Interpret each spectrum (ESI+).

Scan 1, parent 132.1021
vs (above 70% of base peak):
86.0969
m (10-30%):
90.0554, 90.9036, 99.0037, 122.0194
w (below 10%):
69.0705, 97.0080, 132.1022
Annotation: Composition C6H14NO2+; not identified further. Likely class: Carboxylic acids and derivatives. Possibly formed in the source. (p = 1.00). It comes off at 0.8 min.

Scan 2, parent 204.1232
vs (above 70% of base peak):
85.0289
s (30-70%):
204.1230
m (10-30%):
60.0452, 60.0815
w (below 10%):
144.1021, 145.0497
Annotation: Composition C9H18NO4+; not identified further. Likely class: Carboxylic acids and derivatives. (p = 1.00). It comes off at 0.9 min.

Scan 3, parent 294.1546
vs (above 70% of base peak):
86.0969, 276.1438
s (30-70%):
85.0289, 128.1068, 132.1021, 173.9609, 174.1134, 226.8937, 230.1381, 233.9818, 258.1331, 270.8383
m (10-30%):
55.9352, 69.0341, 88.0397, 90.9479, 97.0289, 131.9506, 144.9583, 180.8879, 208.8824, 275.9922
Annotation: Fragments: 276.1438 C12H22NO6+, 174.1134 C8H16NO3+, 132.1021 C6H14NO2+, 128.1068 C7H14NO+, 86.0969 C5H12N+, 85.0289 C4H5O2+. Composition C12H24NO7+; not identified further. Likely class: Carboxylic acids and derivatives. (p = 0.99). It comes off at 0.9 min.

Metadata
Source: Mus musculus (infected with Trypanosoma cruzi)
MS platform: Q Exactive
Sample metadata: extract: methanol (100%); method: polar C18, positive mode, Q Exactive; material: blood plasma; treatment: benznidazole; latitude and longitude as deposited: 35.19 N, 97.44 W; health: acute Chagas disease
Data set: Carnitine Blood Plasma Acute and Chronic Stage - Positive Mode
